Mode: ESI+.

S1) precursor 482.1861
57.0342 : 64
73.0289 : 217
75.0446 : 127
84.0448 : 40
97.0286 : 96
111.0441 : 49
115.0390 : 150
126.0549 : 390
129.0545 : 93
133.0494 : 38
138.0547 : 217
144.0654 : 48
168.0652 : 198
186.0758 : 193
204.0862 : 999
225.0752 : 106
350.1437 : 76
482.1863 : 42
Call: Level 3: related to the [M+H-H2O]+ ion of Glycan Le-A Trisaccharide, CC(=O)NC1C(O)OC(CO)C(OC2OC(C)C(O)C(O)C2O)C1OC1OC(CO)C(O)C(O)C1O, with -CH2O (-30.0106 Da). That gives C19H32NO13+. The link is tentative. Eluted at 386 s.
Annotated peaks: 482.1863 C19H32NO13+ precursor; 204.0862 C8H14NO5+; 186.0758 C8H12NO4+; 168.0652 C8H10NO3+; 144.0654 C6H10NO3+; 138.0547 C7H8NO2+; 126.0549 C6H8NO2+; 115.0390 C5H7O3+; 111.0441 C6H7O2+; 97.0286 C5H5O2+

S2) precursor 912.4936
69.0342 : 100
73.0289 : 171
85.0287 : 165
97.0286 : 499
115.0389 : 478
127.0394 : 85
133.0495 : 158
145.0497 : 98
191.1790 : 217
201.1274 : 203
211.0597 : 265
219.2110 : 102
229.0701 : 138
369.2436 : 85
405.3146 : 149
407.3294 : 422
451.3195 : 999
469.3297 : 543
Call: C46H74NO17+; most likely C46H70O17 as [M+NH4]+. No structure assigned. Estimated probability 0.99. Eluted at 390 s.
Annotated peaks: 469.3297 C30H45O4+; 451.3195 C30H43O3+; 407.3294 C29H43O+; 405.3146 C29H41O+; 369.2436 C24H33O3+; 229.0701 C10H13O6+; 219.2110 C16H27+; 211.0597 C10H11O5+; 201.1274 C14H17O+; 191.1790 C14H23+; 145.0497 C6H9O4+; 133.0495 C5H9O4+; 127.0394 C6H7O3+; 115.0389 C5H7O3+; 97.0286 C5H5O2+; 85.0287 C4H5O2+; 73.0289 C3H5O2+; 69.0342 C4H5O+

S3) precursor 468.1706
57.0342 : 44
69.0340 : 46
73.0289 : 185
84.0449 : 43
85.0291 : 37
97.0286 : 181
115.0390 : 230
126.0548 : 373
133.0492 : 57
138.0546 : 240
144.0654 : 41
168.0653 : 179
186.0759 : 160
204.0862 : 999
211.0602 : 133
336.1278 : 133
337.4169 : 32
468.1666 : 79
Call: The ion is C18H30NO13+. Likely class: Organooxygen compounds. Estimated probability 0.97. Eluted at 392 s.
Annotated peaks: 468.1666 C18H30NO13+ precursor; 336.1278 C13H22NO9+ (C5H8O4 lost); 211.0602 C10H11O5+; 204.0862 C8H14NO5+; 186.0759 C8H12NO4+; 168.0653 C8H10NO3+; 144.0654 C6H10NO3+; 138.0546 C7H8NO2+; 133.0492 C5H9O4+; 126.0548 C6H8NO2+; 115.0390 C5H7O3+; 97.0286 C5H5O2+; 84.0449 C4H6NO+; 73.0289 C3H5O2+; 69.0340 C4H5O+; 57.0342 C3H5O+

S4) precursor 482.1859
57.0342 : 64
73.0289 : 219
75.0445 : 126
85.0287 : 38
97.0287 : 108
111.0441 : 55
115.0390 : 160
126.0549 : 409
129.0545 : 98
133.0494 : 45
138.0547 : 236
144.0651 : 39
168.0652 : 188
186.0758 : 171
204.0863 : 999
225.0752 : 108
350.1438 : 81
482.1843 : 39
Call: The ion is C19H32NO13+. Likely class: Organooxygen compounds. Estimated probability 1.00. Eluted at 384 s.
Annotated peaks: 482.1843 C19H32NO13+ precursor; 350.1438 C14H24NO9+ (C5H8O4 lost); 225.0752 C11H13O5+; 204.0863 C8H14NO5+; 186.0758 C8H12NO4+; 168.0652 C8H10NO3+; 138.0547 C7H8NO2+; 133.0494 C5H9O4+; 129.0545 C6H9O3+; 126.0549 C6H8NO2+; 115.0390 C5H7O3+; 111.0441 C6H7O2+; 97.0287 C5H5O2+; 75.0445 C3H7O2+; 73.0289 C3H5O2+; 57.0342 C3H5O+

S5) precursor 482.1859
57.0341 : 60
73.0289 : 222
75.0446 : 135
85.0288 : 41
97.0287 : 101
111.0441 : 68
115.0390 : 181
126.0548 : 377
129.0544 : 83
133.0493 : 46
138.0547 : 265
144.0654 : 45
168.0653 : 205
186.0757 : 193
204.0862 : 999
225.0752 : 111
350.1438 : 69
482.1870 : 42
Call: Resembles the [M+H-H2O]+ spectrum of Glycan Le-A Trisaccharide (CC(=O)NC1C(O)OC(CO)C(OC2OC(C)C(O)C(O)C2O)C1OC1OC(CO)C(O)C(O)C1O, m/z 512.1974); the precursor differs by -CH2O. That gives C19H32NO13+. The link is tentative. Eluted at 385 s.
Annotated peaks: 482.1870 C19H32NO13+ precursor; 204.0862 C8H14NO5+; 186.0757 C8H12NO4+; 168.0653 C8H10NO3+; 144.0654 C6H10NO3+; 138.0547 C7H8NO2+; 126.0548 C6H8NO2+; 115.0390 C5H7O3+; 111.0441 C6H7O2+; 97.0287 C5H5O2+

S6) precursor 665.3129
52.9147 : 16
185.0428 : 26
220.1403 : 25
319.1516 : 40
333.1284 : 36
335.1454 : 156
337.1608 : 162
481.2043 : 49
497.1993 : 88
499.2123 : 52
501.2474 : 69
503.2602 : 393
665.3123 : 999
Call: C32H50NaO13+; most likely C32H50O13 as [M+Na]+. No structure assigned. Estimated probability 0.97. Eluted at 393 s.
Annotated peaks: 665.3123 C32H50NaO13+ precursor; 503.2602 C26H40NaO8+ (C6H10O5 lost); 501.2474 C26H38NaO8+ (C6H12O5 lost); 499.2123 C22H36NaO11+ (C10H14O2 lost); 337.1608 C16H26NaO6+; 335.1454 C16H24NaO6+; 333.1284 C25H17O+; 319.1516 C16H24NaO5+; 185.0428 C6H10NaO5+

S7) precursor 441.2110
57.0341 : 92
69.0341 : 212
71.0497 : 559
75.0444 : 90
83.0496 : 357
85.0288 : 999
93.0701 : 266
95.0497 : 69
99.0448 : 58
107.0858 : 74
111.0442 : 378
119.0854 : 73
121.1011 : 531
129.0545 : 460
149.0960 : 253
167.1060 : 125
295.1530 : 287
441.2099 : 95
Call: The ion is C22H33O9+. Estimated probability 0.98. Eluted at 384 s.
Annotated peaks: 441.2099 C22H33O9+ precursor; 295.1530 C16H23O5+ (C6H10O4 lost); 167.1060 C10H15O2+; 149.0960 C10H13O+; 129.0545 C6H9O3+; 121.1011 C9H13+; 119.0854 C9H11+; 111.0442 C6H7O2+; 107.0858 C8H11+; 99.0448 C5H7O2+; 95.0497 C6H7O+; 93.0701 C7H9+; 85.0288 C4H5O2+; 83.0496 C5H7O+; 75.0444 C3H7O2+; 71.0497 C4H7O+; 69.0341 C4H5O+; 57.0341 C3H5O+

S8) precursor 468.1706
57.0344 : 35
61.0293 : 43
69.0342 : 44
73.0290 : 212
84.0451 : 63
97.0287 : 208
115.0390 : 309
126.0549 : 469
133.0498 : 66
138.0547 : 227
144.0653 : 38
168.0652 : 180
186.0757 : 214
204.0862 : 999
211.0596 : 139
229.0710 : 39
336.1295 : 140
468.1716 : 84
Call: The ion is C18H30NO13+. Likely class: Organooxygen compounds. Estimated probability 0.97. Eluted at 393 s.
Annotated peaks: 468.1716 C18H30NO13+ precursor; 336.1295 C13H22NO9+ (C5H8O4 lost); 211.0596 C10H11O5+; 204.0862 C8H14NO5+; 186.0757 C8H12NO4+; 168.0652 C8H10NO3+; 138.0547 C7H8NO2+; 133.0498 C5H9O4+; 126.0549 C6H8NO2+; 115.0390 C5H7O3+; 97.0287 C5H5O2+; 84.0451 C4H6NO+; 73.0290 C3H5O2+; 69.0342 C4H5O+; 61.0293 C2H5O2+

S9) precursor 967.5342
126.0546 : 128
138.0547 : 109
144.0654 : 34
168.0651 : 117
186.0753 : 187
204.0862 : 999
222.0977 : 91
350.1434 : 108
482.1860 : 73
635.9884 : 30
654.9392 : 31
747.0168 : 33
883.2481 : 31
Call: No confident match or formula. Eluted at 394 s.

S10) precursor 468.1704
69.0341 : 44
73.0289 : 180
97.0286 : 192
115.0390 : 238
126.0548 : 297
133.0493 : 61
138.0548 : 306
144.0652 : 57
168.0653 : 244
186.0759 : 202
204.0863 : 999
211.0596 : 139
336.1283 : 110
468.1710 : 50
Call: The ion is C18H30NO13+. Likely class: Organooxygen compounds. Estimated probability 0.97. Eluted at 386 s.
Annotated peaks: 468.1710 C18H30NO13+ precursor; 336.1283 C13H22NO9+ (C5H8O4 lost); 211.0596 C10H11O5+; 204.0863 C8H14NO5+; 186.0759 C8H12NO4+; 168.0653 C8H10NO3+; 144.0652 C6H10NO3+; 138.0548 C7H8NO2+; 133.0493 C5H9O4+; 126.0548 C6H8NO2+; 115.0390 C5H7O3+; 97.0286 C5H5O2+; 73.0289 C3H5O2+; 69.0341 C4H5O+

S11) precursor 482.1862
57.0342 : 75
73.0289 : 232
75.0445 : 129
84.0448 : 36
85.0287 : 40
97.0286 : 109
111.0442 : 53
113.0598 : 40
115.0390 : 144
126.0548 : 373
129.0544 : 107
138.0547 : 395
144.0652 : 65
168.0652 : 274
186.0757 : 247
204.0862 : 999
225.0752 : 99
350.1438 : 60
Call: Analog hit: Glycan Le-A Trisaccharide | CC(=O)NC1C(O)OC(CO)C(OC2OC(C)C(O)C(O)C2O)C1OC1OC(CO)C(O)C(O)C1O | [M+H-H2O]+ | delta -30.0106 | -CH2O. That gives C19H32NO13+. Treat the relationship as a lead only. Eluted at 393 s.
Annotated peaks: 204.0862 C8H14NO5+; 186.0757 C8H12NO4+; 168.0652 C8H10NO3+; 144.0652 C6H10NO3+; 138.0547 C7H8NO2+; 126.0548 C6H8NO2+; 115.0390 C5H7O3+; 111.0442 C6H7O2+; 97.0286 C5H5O2+

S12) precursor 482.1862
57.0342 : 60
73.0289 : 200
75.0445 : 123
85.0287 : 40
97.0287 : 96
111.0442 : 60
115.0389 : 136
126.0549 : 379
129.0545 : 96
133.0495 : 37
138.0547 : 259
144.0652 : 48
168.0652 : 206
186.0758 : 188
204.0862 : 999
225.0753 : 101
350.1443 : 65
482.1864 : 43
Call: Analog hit: Glycan Le-A Trisaccharide | CC(=O)NC1C(O)OC(CO)C(OC2OC(C)C(O)C(O)C2O)C1OC1OC(CO)C(O)C(O)C1O | [M+H-H2O]+ | delta -30.0106 | -CH2O. Ion formula C19H32NO13+. Treat the relationship as a lead only. Eluted at 390 s.
Annotated peaks: 482.1864 C19H32NO13+ precursor; 204.0862 C8H14NO5+; 186.0758 C8H12NO4+; 168.0652 C8H10NO3+; 144.0652 C6H10NO3+; 138.0547 C7H8NO2+; 126.0549 C6H8NO2+; 115.0389 C5H7O3+; 111.0442 C6H7O2+; 97.0287 C5H5O2+

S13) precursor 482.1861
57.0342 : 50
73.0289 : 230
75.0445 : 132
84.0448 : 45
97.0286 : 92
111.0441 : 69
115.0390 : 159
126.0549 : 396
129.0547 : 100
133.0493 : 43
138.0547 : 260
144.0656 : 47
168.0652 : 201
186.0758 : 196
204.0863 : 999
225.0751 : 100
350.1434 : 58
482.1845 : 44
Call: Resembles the [M+H-H2O]+ spectrum of Glycan Le-A Trisaccharide (CC(=O)NC1C(O)OC(CO)C(OC2OC(C)C(O)C(O)C2O)C1OC1OC(CO)C(O)C(O)C1O, m/z 512.1974); the precursor differs by -CH2O. Ion formula C19H32NO13+. The formula is firmer than the structure. Eluted at 388 s.
Annotated peaks: 482.1845 C19H32NO13+ precursor; 204.0863 C8H14NO5+; 186.0758 C8H12NO4+; 168.0652 C8H10NO3+; 144.0656 C6H10NO3+; 138.0547 C7H8NO2+; 126.0549 C6H8NO2+; 115.0390 C5H7O3+; 111.0441 C6H7O2+; 97.0286 C5H5O2+

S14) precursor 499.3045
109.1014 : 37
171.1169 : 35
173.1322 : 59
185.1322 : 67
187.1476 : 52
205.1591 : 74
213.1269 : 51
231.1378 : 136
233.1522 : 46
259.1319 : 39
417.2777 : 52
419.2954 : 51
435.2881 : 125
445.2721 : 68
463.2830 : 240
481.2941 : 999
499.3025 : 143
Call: The ion is C30H43O6+. Estimated probability 1.00. Eluted at 387 s.
Annotated peaks: 499.3025 C30H43O6+ precursor; 481.2941 C30H41O5+ (H2O lost); 463.2830 C30H39O4+ (2 H2O lost); 445.2721 C30H37O3+ (3 H2O lost); 435.2881 C29H39O3+ (CH2O2 + H2O lost); 419.2954 C29H39O2+ (CH4O4 lost); 417.2777 C29H37O2+ (CH6O4 lost); 233.1522 C15H21O2+; 231.1378 C15H19O2+; 213.1269 C15H17O+; 205.1591 C14H21O+; 187.1476 C14H19+; 185.1322 C14H17+; 173.1322 C13H17+

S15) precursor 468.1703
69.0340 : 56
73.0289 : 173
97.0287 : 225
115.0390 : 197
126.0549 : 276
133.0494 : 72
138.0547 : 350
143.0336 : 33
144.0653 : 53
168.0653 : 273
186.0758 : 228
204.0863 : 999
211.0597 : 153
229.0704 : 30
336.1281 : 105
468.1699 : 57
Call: The ion is C18H30NO13+. Likely class: Organooxygen compounds. Estimated probability 0.97. Eluted at 384 s.
Annotated peaks: 468.1699 C18H30NO13+ precursor; 336.1281 C13H22NO9+ (C5H8O4 lost); 211.0597 C10H11O5+; 204.0863 C8H14NO5+; 186.0758 C8H12NO4+; 168.0653 C8H10NO3+; 144.0653 C6H10NO3+; 138.0547 C7H8NO2+; 133.0494 C5H9O4+; 126.0549 C6H8NO2+; 115.0390 C5H7O3+; 97.0287 C5H5O2+; 73.0289 C3H5O2+; 69.0340 C4H5O+
Chance of each structure for C18H31NO14 [M+H-H2O]+: CC(=O)NC1C(O)OC(COC2OCC(O)C(O)C2OC2OCC(O)C(O)C2O)C(O)C1O, p=0.27; CC(=O)NC1C(O)OC(COC2OCC(OC3OCC(O)C(O)C3O)C(O)C2O)C(O)C1O (in silico), p=0.03; none of these, p=0.70

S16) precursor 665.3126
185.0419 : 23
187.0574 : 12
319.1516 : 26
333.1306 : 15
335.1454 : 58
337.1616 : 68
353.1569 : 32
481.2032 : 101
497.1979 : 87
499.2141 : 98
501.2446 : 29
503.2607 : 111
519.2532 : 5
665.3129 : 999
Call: C32H50NaO13+; most likely C32H50O13 as [M+Na]+. No structure assigned. Estimated probability 0.98. Eluted at 384 s.
Annotated peaks: 665.3129 C32H50NaO13+ precursor; 519.2532 C26H40NaO9+ (C6H10O4 lost); 503.2607 C26H40NaO8+ (C6H10O5 lost); 501.2446 C26H38NaO8+ (C6H12O5 lost); 499.2141 C22H36NaO11+ (C10H14O2 lost); 497.1979 C22H34NaO11+ (C10H16O2 lost); 481.2032 C22H34NaO10+ (C10H16O3 lost); 353.1569 C16H26NaO7+; 337.1616 C16H26NaO6+; 335.1454 C16H24NaO6+; 333.1306 C16H22NaO6+; 319.1516 C16H24NaO5+; 187.0574 C6H12NaO5+; 185.0419 C6H10NaO5+

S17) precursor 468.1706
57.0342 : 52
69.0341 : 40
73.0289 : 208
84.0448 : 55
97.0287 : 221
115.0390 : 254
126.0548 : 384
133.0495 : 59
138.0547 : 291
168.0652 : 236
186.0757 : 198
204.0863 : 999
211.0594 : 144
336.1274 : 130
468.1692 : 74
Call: The ion is C18H30NO13+. Likely class: Organooxygen compounds. Estimated probability 0.97. Eluted at 388 s.
Annotated peaks: 468.1692 C18H30NO13+ precursor; 336.1274 C13H22NO9+ (C5H8O4 lost); 211.0594 C10H11O5+; 204.0863 C8H14NO5+; 186.0757 C8H12NO4+; 168.0652 C8H10NO3+; 138.0547 C7H8NO2+; 133.0495 C5H9O4+; 126.0548 C6H8NO2+; 115.0390 C5H7O3+; 97.0287 C5H5O2+; 84.0448 C4H6NO+; 73.0289 C3H5O2+; 69.0341 C4H5O+; 57.0342 C3H5O+

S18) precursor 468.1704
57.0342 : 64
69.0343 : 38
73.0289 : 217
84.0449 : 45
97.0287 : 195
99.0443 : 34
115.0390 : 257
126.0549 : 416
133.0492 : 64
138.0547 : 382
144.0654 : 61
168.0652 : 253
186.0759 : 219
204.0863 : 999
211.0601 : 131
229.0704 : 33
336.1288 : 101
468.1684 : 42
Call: The ion is C18H30NO13+. Likely class: Organooxygen compounds. Estimated probability 0.97. Eluted at 383 s.
Annotated peaks: 468.1684 C18H30NO13+ precursor; 336.1288 C13H22NO9+ (C5H8O4 lost); 211.0601 C10H11O5+; 204.0863 C8H14NO5+; 186.0759 C8H12NO4+; 168.0652 C8H10NO3+; 144.0654 C6H10NO3+; 138.0547 C7H8NO2+; 133.0492 C5H9O4+; 126.0549 C6H8NO2+; 115.0390 C5H7O3+; 97.0287 C5H5O2+; 84.0449 C4H6NO+; 73.0289 C3H5O2+; 57.0342 C3H5O+
Chance of each structure for C18H31NO14 [M+H-H2O]+: CC(=O)NC1C(O)OC(COC2OCC(O)C(O)C2OC2OCC(O)C(O)C2O)C(O)C1O, p=0.27; CC(=O)NC1C(O)OC(COC2OCC(OC3OCC(O)C(O)C3O)C(O)C2O)C(O)C1O (in silico), p=0.03; none of these, p=0.70

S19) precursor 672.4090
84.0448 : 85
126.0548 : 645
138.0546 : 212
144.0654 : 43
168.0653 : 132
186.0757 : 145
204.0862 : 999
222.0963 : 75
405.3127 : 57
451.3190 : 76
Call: Level 3: related to the [M+H]+ ion of 3-[(2-Acetamido-2-deoxyhexopyranosyl)oxy]-16-hydroxyolean-12-en-28-oic acid, CC(O)=NC1C(OC2CCC3(C)C(CCC4(C)C3CC=C3C5CC(C)(C)CCC5(C(=O)O)C(O)CC34C)C2(C)C)OC(CO)C(O)C1O, with -H4 (-4.0313 Da). Likely C38H57NO9, observed as [M+H]+. The formula is firmer than the structure. Eluted at 394 s.
Annotated peaks: 451.3190 C30H43O3+; 405.3127 C29H41O+; 222.0963 C8H16NO6+; 204.0862 C8H14NO5+; 186.0757 C8H12NO4+; 168.0653 C8H10NO3+; 144.0654 C6H10NO3+; 138.0546 C7H8NO2+; 126.0548 C6H8NO2+; 84.0448 C4H6NO+

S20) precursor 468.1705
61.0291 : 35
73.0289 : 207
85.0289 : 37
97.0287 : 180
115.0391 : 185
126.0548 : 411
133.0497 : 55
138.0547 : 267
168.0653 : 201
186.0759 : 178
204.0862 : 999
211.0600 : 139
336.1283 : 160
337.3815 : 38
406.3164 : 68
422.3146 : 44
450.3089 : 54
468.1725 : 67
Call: The ion is C18H30NO13+. Likely class: Organooxygen compounds. Estimated probability 0.97. Eluted at 387 s.
Annotated peaks: 468.1725 C18H30NO13+ precursor; 336.1283 C13H22NO9+ (C5H8O4 lost); 211.0600 C10H11O5+; 204.0862 C8H14NO5+; 186.0759 C8H12NO4+; 168.0653 C8H10NO3+; 138.0547 C7H8NO2+; 133.0497 C5H9O4+; 126.0548 C6H8NO2+; 115.0391 C5H7O3+; 97.0287 C5H5O2+; 73.0289 C3H5O2+
Chance of each structure for C18H31NO14 [M+H-H2O]+: CC(=O)NC1C(O)OC(COC2OCC(O)C(O)C2OC2OCC(O)C(O)C2O)C(O)C1O, p=0.27; CC(=O)NC1C(O)OC(COC2OCC(OC3OCC(O)C(O)C3O)C(O)C2O)C(O)C1O (in silico), p=0.03; none of these, p=0.70

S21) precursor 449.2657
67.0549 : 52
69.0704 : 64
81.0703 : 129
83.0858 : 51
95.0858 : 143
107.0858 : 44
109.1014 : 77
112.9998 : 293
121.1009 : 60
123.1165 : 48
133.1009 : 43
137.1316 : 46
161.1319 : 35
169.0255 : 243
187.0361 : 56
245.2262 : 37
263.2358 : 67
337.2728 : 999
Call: C22H42O7P+; most likely C22H41O7P as [M+H]+. No structure assigned. Likely class: Glycerophospholipids. Estimated probability 0.94. Eluted at 389 s.
Annotated peaks: 337.2728 C21H37O3+ (CH5O4P lost); 263.2358 C18H31O+ (C4H11O6P lost); 187.0361 C4H12O6P+; 169.0255 C4H10O5P+; 137.1316 C10H17+; 133.1009 C10H13+; 123.1165 C9H15+; 121.1009 C9H13+; 112.9998 CH6O4P+; 109.1014 C8H13+; 107.0858 C8H11+; 95.0858 C7H11+; 83.0858 C6H11+; 81.0703 C6H9+; 69.0704 C5H9+; 67.0549 C5H7+
Chance of each structure for C22H41O7P [M+H]+: CCCCCC=CCC=CCCCCCCCC(=O)OCC(O)COP(=O)(O)OC, p=0.44; CCCCCC=CCC=CCCCCCCCC(=O)OC(CO)COP(=O)(O)OC (in silico), p=0.05; none of these, p=0.51

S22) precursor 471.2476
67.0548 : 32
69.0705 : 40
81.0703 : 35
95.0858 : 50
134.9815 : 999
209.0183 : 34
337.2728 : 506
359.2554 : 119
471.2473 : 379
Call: C22H41NaO7P+; most likely C22H41O7P as [M+Na]+. No structure assigned. Likely class: Glycerophospholipids. Estimated probability 0.92. Eluted at 387 s.
Annotated peaks: 471.2473 C22H41NaO7P+ precursor; 359.2554 C21H36NaO3+ (CH5O4P lost); 337.2728 C21H37O3+ (CH4NaO4P lost); 134.9815 CH5NaO4P+; 95.0858 C7H11+; 69.0705 C5H9+
Chance of each structure for C22H41O7P [M+Na]+: CCCCCC=CCC=CCCCCCCCC(=O)OCC(O)COP(=O)(O)OC, p=0.43; CCCCCC=CCC=CCCCCCCCC(=O)OC(CO)COP(=O)(O)OC (in silico), p=0.06; none of these, p=0.51

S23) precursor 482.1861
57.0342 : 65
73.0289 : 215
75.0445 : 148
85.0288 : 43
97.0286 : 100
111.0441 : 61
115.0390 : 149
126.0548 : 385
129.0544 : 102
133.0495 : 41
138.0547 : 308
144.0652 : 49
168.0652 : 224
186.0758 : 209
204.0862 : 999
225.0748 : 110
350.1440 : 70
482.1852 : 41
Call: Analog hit: Glycan Le-A Trisaccharide | CC(=O)NC1C(O)OC(CO)C(OC2OC(C)C(O)C(O)C2O)C1OC1OC(CO)C(O)C(O)C1O | [M+H-H2O]+ | delta -30.0106 | -CH2O. Ion formula C19H32NO13+. The scaffold is a hypothesis. Eluted at 391 s.
Annotated peaks: 482.1852 C19H32NO13+ precursor; 204.0862 C8H14NO5+; 186.0758 C8H12NO4+; 168.0652 C8H10NO3+; 144.0652 C6H10NO3+; 138.0547 C7H8NO2+; 126.0548 C6H8NO2+; 115.0390 C5H7O3+; 111.0441 C6H7O2+; 97.0286 C5H5O2+

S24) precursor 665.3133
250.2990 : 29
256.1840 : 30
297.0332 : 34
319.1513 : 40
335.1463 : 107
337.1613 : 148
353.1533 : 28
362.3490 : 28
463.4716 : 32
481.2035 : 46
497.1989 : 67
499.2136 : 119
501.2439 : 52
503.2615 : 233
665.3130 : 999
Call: C32H50NaO13+; most likely C32H50O13 as [M+Na]+. No structure assigned. Estimated probability 0.96. Eluted at 388 s.
Annotated peaks: 665.3130 C32H50NaO13+ precursor; 503.2615 C26H40NaO8+ (C6H10O5 lost); 501.2439 C26H38NaO8+ (C6H12O5 lost); 499.2136 C22H36NaO11+ (C10H14O2 lost); 481.2035 C22H34NaO10+ (C10H16O3 lost); 353.1533 C25H21O2+; 337.1613 C16H26NaO6+; 335.1463 C16H24NaO6+; 319.1513 C16H24NaO5+

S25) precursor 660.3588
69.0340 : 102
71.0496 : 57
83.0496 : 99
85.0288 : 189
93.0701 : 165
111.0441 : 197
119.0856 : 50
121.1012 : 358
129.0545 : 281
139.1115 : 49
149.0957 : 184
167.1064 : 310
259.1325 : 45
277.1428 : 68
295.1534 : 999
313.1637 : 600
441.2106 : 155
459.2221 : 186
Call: C32H54NO13+; most likely C32H50O13 as [M+NH4]+. No structure assigned. Estimated probability 1.00. Eluted at 383 s.
Annotated peaks: 459.2221 C22H35O10+; 441.2106 C22H33O9+; 313.1637 C16H25O6+; 295.1534 C16H23O5+; 277.1428 C16H21O4+; 259.1325 C16H19O3+; 167.1064 C10H15O2+; 149.0957 C10H13O+; 139.1115 C9H15O+; 129.0545 C6H9O3+; 121.1012 C9H13+; 119.0856 C9H11+; 111.0441 C6H7O2+; 93.0701 C7H9+; 85.0288 C4H5O2+; 83.0496 C5H7O+; 71.0496 C4H7O+; 69.0340 C4H5O+

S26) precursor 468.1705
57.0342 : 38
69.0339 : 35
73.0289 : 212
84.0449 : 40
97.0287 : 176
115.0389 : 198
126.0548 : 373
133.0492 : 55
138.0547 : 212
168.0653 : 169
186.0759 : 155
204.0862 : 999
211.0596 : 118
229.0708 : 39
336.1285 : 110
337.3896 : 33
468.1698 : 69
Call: The ion is C18H30NO13+. Likely class: Organooxygen compounds. Estimated probability 0.97. Eluted at 390 s.
Annotated peaks: 468.1698 C18H30NO13+ precursor; 336.1285 C13H22NO9+ (C5H8O4 lost); 211.0596 C10H11O5+; 204.0862 C8H14NO5+; 186.0759 C8H12NO4+; 168.0653 C8H10NO3+; 138.0547 C7H8NO2+; 133.0492 C5H9O4+; 126.0548 C6H8NO2+; 115.0389 C5H7O3+; 97.0287 C5H5O2+; 84.0449 C4H6NO+; 73.0289 C3H5O2+

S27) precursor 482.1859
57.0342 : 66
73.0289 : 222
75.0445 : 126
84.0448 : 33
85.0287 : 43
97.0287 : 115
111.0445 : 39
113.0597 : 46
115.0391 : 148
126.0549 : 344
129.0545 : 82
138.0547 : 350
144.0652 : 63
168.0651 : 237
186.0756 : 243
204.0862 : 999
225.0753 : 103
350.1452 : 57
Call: Level 3: related to the [M+H-H2O]+ ion of Glycan Le-A Trisaccharide, CC(=O)NC1C(O)OC(CO)C(OC2OC(C)C(O)C(O)C2O)C1OC1OC(CO)C(O)C(O)C1O, with -CH2O (-30.0106 Da). Ion formula C19H32NO13+. The scaffold is a hypothesis. Eluted at 394 s.
Annotated peaks: 204.0862 C8H14NO5+; 186.0756 C8H12NO4+; 168.0651 C8H10NO3+; 144.0652 C6H10NO3+; 138.0547 C7H8NO2+; 126.0549 C6H8NO2+; 115.0391 C5H7O3+; 111.0445 C6H7O2+; 97.0287 C5H5O2+

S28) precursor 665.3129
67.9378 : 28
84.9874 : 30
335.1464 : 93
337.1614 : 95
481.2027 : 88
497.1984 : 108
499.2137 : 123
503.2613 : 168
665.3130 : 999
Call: C32H50NaO13+; most likely C32H50O13 as [M+Na]+. No structure assigned. Estimated probability 0.96. Eluted at 385 s.
Annotated peaks: 665.3130 C32H50NaO13+ precursor; 503.2613 C26H40NaO8+ (C6H10O5 lost); 499.2137 C22H36NaO11+ (C10H14O2 lost); 497.1984 C22H34NaO11+ (C10H16O2 lost); 481.2027 C22H34NaO10+ (C10H16O3 lost); 337.1614 C16H26NaO6+; 335.1464 C16H24NaO6+

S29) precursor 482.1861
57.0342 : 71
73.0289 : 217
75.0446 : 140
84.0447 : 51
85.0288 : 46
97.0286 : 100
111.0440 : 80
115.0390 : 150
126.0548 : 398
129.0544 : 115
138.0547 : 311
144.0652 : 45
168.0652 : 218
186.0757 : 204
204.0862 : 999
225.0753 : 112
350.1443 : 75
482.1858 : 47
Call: Level 3: related to the [M+H-H2O]+ ion of Glycan Le-A Trisaccharide, CC(=O)NC1C(O)OC(CO)C(OC2OC(C)C(O)C(O)C2O)C1OC1OC(CO)C(O)C(O)C1O, with -CH2O (-30.0106 Da). Ion formula C19H32NO13+. Treat the relationship as a lead only. Eluted at 389 s.
Annotated peaks: 482.1858 C19H32NO13+ precursor; 204.0862 C8H14NO5+; 186.0757 C8H12NO4+; 168.0652 C8H10NO3+; 144.0652 C6H10NO3+; 138.0547 C7H8NO2+; 126.0548 C6H8NO2+; 115.0390 C5H7O3+; 111.0440 C6H7O2+; 97.0286 C5H5O2+

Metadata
Organism: Albizia julibrissin
Mass spectrometer: Orbitrap Fusion
Setting: botanical garden, adult live plants
Material: stem
Project: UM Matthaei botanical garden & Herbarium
Keywords: Plant peptides
